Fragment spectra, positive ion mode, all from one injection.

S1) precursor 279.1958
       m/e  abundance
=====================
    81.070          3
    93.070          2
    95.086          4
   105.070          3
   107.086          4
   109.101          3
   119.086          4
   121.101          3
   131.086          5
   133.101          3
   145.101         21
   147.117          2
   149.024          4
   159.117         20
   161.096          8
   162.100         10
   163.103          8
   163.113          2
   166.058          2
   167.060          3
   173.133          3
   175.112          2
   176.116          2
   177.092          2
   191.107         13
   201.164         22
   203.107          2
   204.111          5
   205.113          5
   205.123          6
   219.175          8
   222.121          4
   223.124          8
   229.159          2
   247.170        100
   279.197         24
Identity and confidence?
Ion formula C17H27O3+; adduct and structure open. It comes off at 10.4 min.
Assigned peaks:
  279.197 C17H27O3+ (precursor)
  247.170 C16H23O2+ (CH4O lost)
  219.175 C15H23O+ (C2H4O2 lost)
  205.123 C13H17O2+ (C4H10O lost)
  201.164 C15H21+ (C2H6O3 lost)
  191.107 C12H15O2+ (C5H12O lost)
  161.096 C11H13O+ (C6H14O2 lost)
  159.117 C12H15+ (C5H12O3 lost)
  145.101 C11H13+ (C6H14O3 lost)
  131.086 C10H11+ (C7H16O3 lost)
  119.086 C9H11+ (C8H16O3 lost)

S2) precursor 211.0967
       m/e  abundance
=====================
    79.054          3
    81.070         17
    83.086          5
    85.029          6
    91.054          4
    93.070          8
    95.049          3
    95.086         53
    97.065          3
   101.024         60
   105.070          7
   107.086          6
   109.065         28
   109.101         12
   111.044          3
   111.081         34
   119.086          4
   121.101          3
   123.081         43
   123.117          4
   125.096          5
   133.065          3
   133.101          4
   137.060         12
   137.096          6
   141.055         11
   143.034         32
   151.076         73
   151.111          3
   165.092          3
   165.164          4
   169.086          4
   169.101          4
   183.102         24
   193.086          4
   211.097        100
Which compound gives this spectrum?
Ion formula C11H15O4+; adduct and structure open. It comes off at 10.4 min.
Assigned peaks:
  211.097 C11H15O4+ (precursor)
  193.086 C11H13O3+ (H2O lost)
  183.102 C10H15O3+ (CO lost)
  169.086 C9H13O3+ (C2H2O lost)
  165.092 C10H13O2+ (CH2O2 lost)
  151.076 C9H11O2+ (C2H4O2 lost)
  143.034 C6H7O4+ (C5H8 lost)
  141.055 C7H9O3+ (C4H6O lost)
  137.096 C9H13O+ (C2H2O3 lost)
  137.060 C8H9O2+ (C3H6O2 lost)
  133.101 C10H13+ (CH2O4 lost)
  133.065 C9H9O+ (C2H6O3 lost)
  125.096 C8H13O+ (C3H2O3 lost)
  123.117 C9H15+ (C2O4 lost)
  123.081 C8H11O+ (C3H4O3 lost)
  119.086 C9H11+ (C2H4O4 lost)
  111.081 C7H11O+ (C4H4O3 lost)
  111.044 C6H7O2+ (C5H8O2 lost)
  109.101 C8H13+ (C3H2O4 lost)
  109.065 C7H9O+ (C4H6O3 lost)
  107.086 C8H11+ (C3H4O4 lost)
  105.070 C8H9+ (C3H6O4 lost)
  101.024 C4H5O3+ (C7H10O lost)
  95.086 C7H11+ (C4H4O4 lost)
  95.049 C6H7O+ (C5H8O3 lost)
  93.070 C7H9+ (C4H6O4 lost)
  91.054 C7H7+ (C4H8O4 lost)
  85.029 C4H5O2+ (C7H10O2 lost)
  83.086 C6H11+ (C5H4O4 lost)
  81.070 C6H9+ (C5H6O4 lost)
  79.054 C6H7+ (C5H8O4 lost)

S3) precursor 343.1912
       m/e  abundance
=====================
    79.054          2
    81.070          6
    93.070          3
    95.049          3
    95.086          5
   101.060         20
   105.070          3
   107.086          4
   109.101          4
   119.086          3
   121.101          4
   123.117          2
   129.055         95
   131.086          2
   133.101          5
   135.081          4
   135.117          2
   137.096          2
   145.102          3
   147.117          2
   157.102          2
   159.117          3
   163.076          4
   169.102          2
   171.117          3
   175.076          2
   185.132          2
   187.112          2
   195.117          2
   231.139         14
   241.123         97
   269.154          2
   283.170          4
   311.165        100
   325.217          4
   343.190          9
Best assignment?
Ion formula C21H27O4+; adduct and structure open. It comes off at 10.5 min.
Assigned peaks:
  343.190 C21H27O4+ (precursor)
  311.165 C20H23O3+ (CH4O lost)
  283.170 C19H23O2+ (C2H4O2 lost)
  241.123 C16H17O2+ (C5H10O2 lost)
  231.139 C15H19O2+ (C6H8O2 lost)
  163.076 C10H11O2+ (C11H16O2 lost)
  133.101 C10H13+
  129.055 C6H9O3+
  109.101 C8H13+
  107.086 C8H11+
  101.060 C5H9O2+
  95.086 C7H11+
  81.070 C6H9+

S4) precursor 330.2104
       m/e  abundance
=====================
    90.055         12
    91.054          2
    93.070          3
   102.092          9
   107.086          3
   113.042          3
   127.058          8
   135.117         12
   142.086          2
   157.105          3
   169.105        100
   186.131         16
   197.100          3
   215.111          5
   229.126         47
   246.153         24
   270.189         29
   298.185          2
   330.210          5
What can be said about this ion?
C17H32NO3S+; most likely C17H31NO3S as [M+H]+. No structure assigned. Class: Carboxylic acids and derivatives. It comes off at 10.5 min.
Assigned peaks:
  330.210 C17H32NO3S+ (precursor)
  270.189 C15H28NOS+ (C2H4O2 lost)
  246.153 C12H24NO2S+ (C5H8O lost)
  229.126 C12H21O2S+ (C5H11NO lost)
  215.111 C11H19O2S+ (C6H13NO lost)
  186.131 C10H20NS+ (C7H12O3 lost)
  169.105 C10H17S+ (C7H15NO3 lost)
  135.117 C10H15+ (C7H17NO3S lost)
  127.058 C7H11S+
  102.092 C5H12NO+
  90.055 C3H8NO2+

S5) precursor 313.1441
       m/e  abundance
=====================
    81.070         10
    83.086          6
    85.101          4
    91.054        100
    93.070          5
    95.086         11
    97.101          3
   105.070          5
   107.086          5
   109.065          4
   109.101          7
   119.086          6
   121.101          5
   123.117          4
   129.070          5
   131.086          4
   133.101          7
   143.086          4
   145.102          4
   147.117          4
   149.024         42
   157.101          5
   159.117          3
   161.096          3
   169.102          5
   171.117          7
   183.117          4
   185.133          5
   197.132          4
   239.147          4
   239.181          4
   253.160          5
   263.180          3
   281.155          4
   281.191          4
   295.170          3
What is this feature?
C19H21O4+; most likely C19H20O4 as [M+H]+. No structure assigned. Class: Benzene and substituted derivatives. It comes off at 10.5 min.
Ranked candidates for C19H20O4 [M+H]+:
  Benzyl butyl phthalate, CCCCOC(=O)c1ccccc1C(=O)OCc1ccccc1: 0.30
  Neopentyl glycol dibenzoate, CC(C)(COC(=O)c1ccccc1)COC(=O)c1ccccc1: 0.07
  other: 0.63
Assigned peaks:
  197.132 C15H17+ (C4H4O4 lost)
  185.133 C14H17+ (C5H4O4 lost)
  183.117 C14H15+ (C5H6O4 lost)
  171.117 C13H15+ (C6H6O4 lost)
  169.102 C13H13+ (C6H8O4 lost)
  157.101 C12H13+ (C7H8O4 lost)
  149.024 C8H5O3+ (C11H16O lost)
  145.102 C11H13+ (C8H8O4 lost)
  143.086 C11H11+ (C8H10O4 lost)
  133.101 C10H13+ (C9H8O4 lost)
  131.086 C10H11+ (C9H10O4 lost)
  129.070 C10H9+ (C9H12O4 lost)
  121.101 C9H13+ (C10H8O4 lost)
  119.086 C9H11+ (C10H10O4 lost)
  109.101 C8H13+
  107.086 C8H11+
  105.070 C8H9+
  95.086 C7H11+
  93.070 C7H9+
  91.054 C7H7+
  83.086 C6H11+
  81.070 C6H9+

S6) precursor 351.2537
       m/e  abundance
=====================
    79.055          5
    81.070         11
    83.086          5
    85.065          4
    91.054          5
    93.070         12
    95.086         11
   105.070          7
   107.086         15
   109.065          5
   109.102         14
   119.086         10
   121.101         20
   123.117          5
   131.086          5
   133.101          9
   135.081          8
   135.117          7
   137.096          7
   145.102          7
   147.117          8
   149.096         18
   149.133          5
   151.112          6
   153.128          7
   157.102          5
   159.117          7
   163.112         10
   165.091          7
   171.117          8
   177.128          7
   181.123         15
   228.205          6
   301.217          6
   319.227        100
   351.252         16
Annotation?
C21H35O4+; most likely C21H34O4 as [M+H]+. No structure assigned. It comes off at 10.6 min.
Assigned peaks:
  351.252 C21H35O4+ (precursor)
  319.227 C20H31O3+ (CH4O lost)
  301.217 C20H29O2+ (CH6O2 lost)
  181.123 C11H17O2+ (C10H18O2 lost)
  177.128 C12H17O+ (C9H18O3 lost)
  171.117 C13H15+ (C8H20O4 lost)
  165.091 C10H13O2+ (C11H22O2 lost)
  163.112 C11H15O+ (C10H20O3 lost)
  159.117 C12H15+ (C9H20O4 lost)
  157.102 C12H13+ (C9H22O4 lost)
  153.128 C10H17O+ (C11H18O3 lost)
  151.112 C10H15O+
  149.133 C11H17+
  149.096 C10H13O+
  147.117 C11H15+
  145.102 C11H13+
  137.096 C9H13O+
  135.117 C10H15+
  135.081 C9H11O+
  133.101 C10H13+
  131.086 C10H11+
  123.117 C9H15+
  121.101 C9H13+
  119.086 C9H11+
  109.102 C8H13+
  109.065 C7H9O+
  107.086 C8H11+
  105.070 C8H9+
  95.086 C7H11+
  93.070 C7H9+
  91.054 C7H7+
  85.065 C5H9O+
  83.086 C6H11+
  81.070 C6H9+
  79.055 C6H7+

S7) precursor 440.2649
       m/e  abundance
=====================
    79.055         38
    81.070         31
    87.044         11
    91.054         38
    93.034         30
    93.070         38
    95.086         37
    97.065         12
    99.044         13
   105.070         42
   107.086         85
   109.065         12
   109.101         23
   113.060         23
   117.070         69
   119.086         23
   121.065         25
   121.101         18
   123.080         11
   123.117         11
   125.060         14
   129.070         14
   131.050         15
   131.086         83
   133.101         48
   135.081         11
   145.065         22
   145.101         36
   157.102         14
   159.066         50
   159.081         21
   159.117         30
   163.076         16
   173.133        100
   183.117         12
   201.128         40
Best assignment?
C23H38NO7+; most likely C23H34O7 as [M+NH4]+. No structure assigned. It comes off at 10.7 min.
Assigned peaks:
  201.128 C14H17O+
  183.117 C14H15+
  173.133 C13H17+
  163.076 C10H11O2+
  159.117 C12H15+
  159.081 C11H11O+
  159.066 C7H11O4+
  157.102 C12H13+
  145.101 C11H13+
  145.065 C10H9O+
  135.081 C9H11O+
  133.101 C10H13+
  131.086 C10H11+
  131.050 C9H7O+
  129.070 C10H9+
  125.060 C7H9O2+
  123.117 C9H15+
  123.080 C8H11O+
  121.101 C9H13+
  121.065 C8H9O+
  119.086 C9H11+
  117.070 C9H9+
  113.060 C6H9O2+
  109.101 C8H13+
  109.065 C7H9O+
  107.086 C8H11+
  105.070 C8H9+
  99.044 C5H7O2+
  97.065 C6H9O+
  95.086 C7H11+
  93.070 C7H9+
  93.034 C6H5O+
  91.054 C7H7+
  87.044 C4H7O2+
  81.070 C6H9+
  79.055 C6H7+

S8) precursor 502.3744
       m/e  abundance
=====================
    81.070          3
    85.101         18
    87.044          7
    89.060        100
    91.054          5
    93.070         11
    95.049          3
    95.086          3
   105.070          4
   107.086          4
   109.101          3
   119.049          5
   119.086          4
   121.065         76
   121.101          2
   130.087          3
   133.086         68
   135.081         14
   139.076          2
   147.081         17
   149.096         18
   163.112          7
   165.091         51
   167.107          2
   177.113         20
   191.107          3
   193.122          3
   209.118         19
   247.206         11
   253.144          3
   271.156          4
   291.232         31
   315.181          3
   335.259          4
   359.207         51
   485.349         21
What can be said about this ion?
Ion formula C27H52NO7+; adduct and structure open. Class: Benzene and substituted derivatives. It comes off at 10.8 min.
Assigned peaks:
  485.349 C27H49O7+ (NH3 lost)
  359.207 C18H31O7+ (C9H21N lost)
  247.206 C17H27O+
  209.118 C12H17O3+
  165.091 C10H13O2+
  163.112 C11H15O+
  149.096 C10H13O+
  147.081 C10H11O+
  135.081 C9H11O+
  121.065 C8H9O+
  119.049 C8H7O+
  105.070 C8H9+
  93.070 C7H9+
  91.054 C7H7+
  87.044 C4H7O2+
  85.101 C6H13+

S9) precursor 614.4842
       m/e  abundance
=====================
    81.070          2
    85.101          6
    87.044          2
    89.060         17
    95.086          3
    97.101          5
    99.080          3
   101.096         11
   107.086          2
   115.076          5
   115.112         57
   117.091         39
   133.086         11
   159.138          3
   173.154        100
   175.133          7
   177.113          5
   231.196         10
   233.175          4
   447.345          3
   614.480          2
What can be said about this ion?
C31H68NO10+; most likely C31H64O10 as [M+NH4]+. No structure assigned. It comes off at 10.8 min.
Ranked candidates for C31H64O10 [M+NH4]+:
  CCCCOCC(C)OCC(C)OCC(C)OCC(C)OCC(C)OCC(C)OCC(C)OCC(C)OCC(C)O: 0.43
  CCCCOC(C)COC(C)COC(C)COC(C)COC(C)COC(C)COC(C)COC(C)COC(C)CO: 0.14
  other: 0.43
Assigned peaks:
  614.480 C31H68NO10+ (precursor)
  231.196 C13H27O3+
  177.113 C8H17O4+
  175.133 C9H19O3+
  173.154 C10H21O2+
  133.086 C6H13O3+
  117.091 C6H13O2+
  115.112 C7H15O+
  115.076 C6H11O2+
  101.096 C6H13O+
  97.101 C7H13+
  89.060 C4H9O2+
  85.101 C6H13+

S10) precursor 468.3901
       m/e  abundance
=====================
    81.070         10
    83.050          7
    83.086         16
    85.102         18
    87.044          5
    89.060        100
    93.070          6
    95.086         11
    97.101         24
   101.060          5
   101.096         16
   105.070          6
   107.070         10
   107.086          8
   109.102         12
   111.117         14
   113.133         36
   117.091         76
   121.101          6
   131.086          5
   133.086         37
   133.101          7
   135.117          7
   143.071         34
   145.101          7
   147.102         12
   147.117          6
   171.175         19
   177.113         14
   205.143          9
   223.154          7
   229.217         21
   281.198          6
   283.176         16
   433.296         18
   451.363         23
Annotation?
C24H54NO7+; most likely C24H50O7 as [M+NH4]+. No structure assigned. It comes off at 10.8 min.
Ranked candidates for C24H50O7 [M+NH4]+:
  CCCCCCCCOCC(C)OCC(C)OCC(C)OCC(C)OCCOCCO (in silico): 0.12
  Hexaethylene glycol monododecyl ether, CCCCCCCCCCCCOCCOCCOCCOCCOCCOCCO: 0.04
  other: 0.84
Assigned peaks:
  451.363 C24H51O7+ (NH3 lost)
  283.176 C12H27O7+ (C12H27N lost)
  229.217 C14H29O2+
  223.154 C10H23O5+
  205.143 C10H21O4+
  171.175 C11H23O+
  147.117 C11H15+
  147.102 C7H15O3+
  145.101 C11H13+
  143.071 C7H11O3+
  135.117 C10H15+
  133.101 C10H13+
  131.086 C10H11+
  121.101 C9H13+
  117.091 C6H13O2+
  113.133 C8H17+
  111.117 C8H15+
  109.102 C8H13+
  107.086 C8H11+
  107.070 C4H11O3+
  105.070 C8H9+
  101.096 C6H13O+
  101.060 C5H9O2+
  97.101 C7H13+
  95.086 C7H11+
  93.070 C7H9+
  87.044 C4H7O2+
  85.102 C6H13+
  83.086 C6H11+
  83.050 C5H7O+
  81.070 C6H9+

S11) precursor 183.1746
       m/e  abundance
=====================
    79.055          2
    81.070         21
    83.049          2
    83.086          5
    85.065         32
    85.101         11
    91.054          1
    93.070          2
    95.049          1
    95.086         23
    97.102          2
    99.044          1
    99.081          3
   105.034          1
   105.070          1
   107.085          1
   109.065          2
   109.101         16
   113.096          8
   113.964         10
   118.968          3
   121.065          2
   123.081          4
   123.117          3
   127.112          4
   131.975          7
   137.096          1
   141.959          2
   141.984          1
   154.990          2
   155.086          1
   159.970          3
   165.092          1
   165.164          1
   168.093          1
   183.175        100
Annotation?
C12H23O+; most likely C12H22O as [M+H]+. No structure assigned. It comes off at 10.8 min.
Ranked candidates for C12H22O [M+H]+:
  2-methylundec-2-en-4-one, CCCCCCCC(=O)C=C(C)C: 0.18
  3-methylundec-2-en-4-one, CC=C(C)C(=O)CCCCCCC: 0.04
  other: 0.78
Assigned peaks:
  183.175 C12H23O+ (precursor)
  127.112 C8H15O+ (C4H8 lost)
  123.117 C9H15+ (C3H8O lost)
  113.096 C7H13O+ (C5H10 lost)
  109.101 C8H13+ (C4H10O lost)
  99.081 C6H11O+ (C6H12 lost)
  97.102 C7H13+ (C5H10O lost)
  95.086 C7H11+ (C5H12O lost)
  93.070 C7H9+ (C5H14O lost)
  85.101 C6H13+ (C6H10O lost)
  85.065 C5H9O+ (C7H14 lost)
  83.086 C6H11+ (C6H12O lost)
  83.049 C5H7O+ (C7H16 lost)
  81.070 C6H9+ (C6H14O lost)
  79.055 C6H7+ (C6H16O lost)

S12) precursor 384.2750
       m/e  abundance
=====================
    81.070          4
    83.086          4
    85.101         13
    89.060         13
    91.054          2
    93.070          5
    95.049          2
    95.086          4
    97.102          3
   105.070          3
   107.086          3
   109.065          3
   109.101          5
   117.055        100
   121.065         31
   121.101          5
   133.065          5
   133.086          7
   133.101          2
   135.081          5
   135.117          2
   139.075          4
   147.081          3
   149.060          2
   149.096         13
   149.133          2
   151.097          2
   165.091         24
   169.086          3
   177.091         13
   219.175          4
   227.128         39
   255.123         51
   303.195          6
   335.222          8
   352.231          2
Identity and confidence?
Ion formula C21H38NO5+; adduct and structure open. Class: Benzene and substituted derivatives. It comes off at 10.8 min.
Assigned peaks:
  335.222 C20H31O4+ (CH7NO lost)
  303.195 C19H27O3+ (C2H11NO2 lost)
  255.123 C13H19O5+ (C8H19N lost)
  227.128 C12H19O4+ (C9H19NO lost)
  177.091 C11H13O2+
  165.091 C10H13O2+
  149.096 C10H13O+
  139.075 C8H11O2+
  135.081 C9H11O+
  133.065 C9H9O+
  121.101 C9H13+
  121.065 C8H9O+
  117.055 C5H9O3+
  109.101 C8H13+
  95.086 C7H11+
  93.070 C7H9+
  85.101 C6H13+
  83.086 C6H11+

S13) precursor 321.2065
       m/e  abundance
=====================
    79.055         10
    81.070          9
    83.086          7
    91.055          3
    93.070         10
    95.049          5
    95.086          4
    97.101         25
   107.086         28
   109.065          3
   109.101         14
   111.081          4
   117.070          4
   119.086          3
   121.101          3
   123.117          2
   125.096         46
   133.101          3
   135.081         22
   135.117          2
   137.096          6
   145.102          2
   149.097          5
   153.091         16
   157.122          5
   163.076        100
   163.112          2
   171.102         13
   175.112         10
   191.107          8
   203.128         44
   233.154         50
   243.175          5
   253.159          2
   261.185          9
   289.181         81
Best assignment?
C19H29O4+; most likely C19H28O4 as [M+H]+. No structure assigned. It comes off at 10.9 min.
Assigned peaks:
  289.181 C18H25O3+ (CH4O lost)
  261.185 C17H25O2+ (C2H4O2 lost)
  243.175 C17H23O+ (C2H6O3 lost)
  233.154 C15H21O2+ (C4H8O2 lost)
  203.128 C10H19O4+ (C9H10 lost)
  191.107 C12H15O2+ (C7H14O2 lost)
  175.112 C12H15O+ (C7H14O3 lost)
  171.102 C9H15O3+ (C10H14O lost)
  163.076 C10H11O2+ (C9H18O2 lost)
  157.122 C9H17O2+ (C10H12O2 lost)
  153.091 C9H13O2+ (C10H16O2 lost)
  149.097 C10H13O+ (C9H16O3 lost)
  137.096 C9H13O+ (C10H16O3 lost)
  135.081 C9H11O+ (C10H18O3 lost)
  125.096 C8H13O+ (C11H16O3 lost)
  117.070 C9H9+
  111.081 C7H11O+
  109.101 C8H13+
  107.086 C8H11+
  97.101 C7H13+
  95.086 C7H11+
  95.049 C6H7O+
  93.070 C7H9+
  83.086 C6H11+
  81.070 C6H9+
  79.055 C6H7+

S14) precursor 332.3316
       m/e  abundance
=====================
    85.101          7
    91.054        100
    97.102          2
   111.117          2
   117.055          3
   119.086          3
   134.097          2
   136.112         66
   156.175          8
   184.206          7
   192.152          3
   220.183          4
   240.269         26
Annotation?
Not annotated. It comes off at 11.0 min.

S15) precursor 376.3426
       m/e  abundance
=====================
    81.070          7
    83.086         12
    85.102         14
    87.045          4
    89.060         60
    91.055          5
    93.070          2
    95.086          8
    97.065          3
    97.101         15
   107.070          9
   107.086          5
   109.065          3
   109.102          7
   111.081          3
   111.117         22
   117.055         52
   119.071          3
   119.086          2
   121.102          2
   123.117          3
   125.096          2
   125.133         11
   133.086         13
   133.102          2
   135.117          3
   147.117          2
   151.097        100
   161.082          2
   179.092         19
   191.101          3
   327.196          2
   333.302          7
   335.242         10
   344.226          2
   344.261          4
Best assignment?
Ion formula C21H46NO4+; adduct and structure open. Another ion of the same compound would help confirm this. It comes off at 11.0 min.
Assigned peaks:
  151.097 C6H15O4+
  125.133 C9H17+
  117.055 C5H9O3+
  111.117 C8H15+
  109.102 C8H13+
  107.086 C8H11+
  107.070 C4H11O3+
  97.101 C7H13+
  95.086 C7H11+
  91.055 C7H7+
  85.102 C6H13+
  83.086 C6H11+
  81.070 C6H9+

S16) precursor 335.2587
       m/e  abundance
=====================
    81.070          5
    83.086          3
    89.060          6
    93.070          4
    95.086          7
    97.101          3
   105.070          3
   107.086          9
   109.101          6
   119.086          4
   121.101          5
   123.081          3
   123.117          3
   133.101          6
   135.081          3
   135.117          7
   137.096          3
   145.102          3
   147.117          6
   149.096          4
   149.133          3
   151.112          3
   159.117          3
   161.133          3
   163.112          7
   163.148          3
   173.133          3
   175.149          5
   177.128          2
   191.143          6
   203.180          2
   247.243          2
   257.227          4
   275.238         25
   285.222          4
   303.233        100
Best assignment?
C21H35O3+; most likely C21H34O3 as [M+H]+. No structure assigned. It comes off at 11.1 min.
Assigned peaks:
  303.233 C20H31O2+ (CH4O lost)
  275.238 C19H31O+ (C2H4O2 lost)
  191.143 C13H19O+ (C8H16O2 lost)
  175.149 C13H19+ (C8H16O3 lost)
  163.112 C11H15O+ (C10H20O2 lost)
  147.117 C11H15+ (C10H20O3 lost)
  135.117 C10H15+
  133.101 C10H13+
  121.101 C9H13+
  109.101 C8H13+
  107.086 C8H11+
  95.086 C7H11+
  81.070 C6H9+

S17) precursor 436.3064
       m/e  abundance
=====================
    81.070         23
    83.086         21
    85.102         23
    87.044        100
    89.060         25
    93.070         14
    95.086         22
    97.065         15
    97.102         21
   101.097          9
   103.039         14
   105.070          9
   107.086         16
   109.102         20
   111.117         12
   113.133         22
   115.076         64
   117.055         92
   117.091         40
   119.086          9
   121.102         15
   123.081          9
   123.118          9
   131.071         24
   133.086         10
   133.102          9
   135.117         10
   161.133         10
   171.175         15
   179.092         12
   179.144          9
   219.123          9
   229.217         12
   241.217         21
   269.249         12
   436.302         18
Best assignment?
Best ion formula, uncertain: C25H42NO5+. It comes off at 11.1 min.
Assigned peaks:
  436.302 C25H42NO5+ (precursor)
  269.249 C17H33O2+ (C8H9NO3 lost)
  241.217 C15H29O2+ (C10H13NO3 lost)
  229.217 C14H29O2+
  219.123 C10H19O5+
  179.144 C12H19O+
  179.092 C7H15O5+
  171.175 C11H23O+
  161.133 C12H17+
  135.117 C10H15+
  133.102 C10H13+
  131.071 C6H11O3+
  123.118 C9H15+
  123.081 C8H11O+
  121.102 C9H13+
  119.086 C9H11+
  117.091 C6H13O2+
  117.055 C5H9O3+
  115.076 C6H11O2+
  113.133 C8H17+
  111.117 C8H15+
  109.102 C8H13+
  107.086 C8H11+
  105.070 C8H9+
  103.039 C4H7O3+
  101.097 C6H13O+
  97.102 C7H13+
  97.065 C6H9O+
  95.086 C7H11+
  93.070 C7H9+
  87.044 C4H7O2+
  85.102 C6H13+
  83.086 C6H11+
  81.070 C6H9+

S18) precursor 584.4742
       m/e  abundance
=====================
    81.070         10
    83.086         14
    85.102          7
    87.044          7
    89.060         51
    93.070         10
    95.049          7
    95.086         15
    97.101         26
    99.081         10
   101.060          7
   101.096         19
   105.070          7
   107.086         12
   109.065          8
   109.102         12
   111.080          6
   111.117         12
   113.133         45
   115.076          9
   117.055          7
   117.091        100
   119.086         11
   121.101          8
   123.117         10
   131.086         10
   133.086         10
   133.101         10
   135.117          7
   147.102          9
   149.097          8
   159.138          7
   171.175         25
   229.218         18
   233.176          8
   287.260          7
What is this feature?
C30H66NO9+; most likely C30H62O9 as [M+NH4]+. No structure assigned. Class: Organooxygen compounds. It comes off at 11.1 min.
Ranked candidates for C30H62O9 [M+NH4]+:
  CCCCCCCCOCC(C)OCC(C)OCC(C)OCC(C)OCC(C)OCC(C)OCCOCCO (in silico): 0.14
  other: 0.86
Assigned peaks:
  287.260 C17H35O3+
  233.176 C12H25O4+
  229.218 C14H29O2+
  171.175 C11H23O+
  159.138 C9H19O2+
  149.097 C10H13O+
  147.102 C7H15O3+
  135.117 C10H15+
  133.101 C10H13+
  133.086 C6H13O3+
  131.086 C10H11+
  123.117 C9H15+
  121.101 C9H13+
  119.086 C9H11+
  117.091 C6H13O2+
  117.055 C5H9O3+
  115.076 C6H11O2+
  113.133 C8H17+
  111.117 C8H15+
  111.080 C7H11O+
  109.102 C8H13+
  109.065 C7H9O+
  107.086 C8H11+
  105.070 C8H9+
  101.096 C6H13O+
  101.060 C5H9O2+
  99.081 C6H11O+
  97.101 C7H13+
  95.086 C7H11+
  95.049 C6H7O+
  93.070 C7H9+
  89.060 C4H9O2+
  87.044 C4H7O2+
  85.102 C6H13+
  83.086 C6H11+
  81.070 C6H9+

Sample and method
Source given for the study: environmental samples
Acquired on: Q Exactive
Sample: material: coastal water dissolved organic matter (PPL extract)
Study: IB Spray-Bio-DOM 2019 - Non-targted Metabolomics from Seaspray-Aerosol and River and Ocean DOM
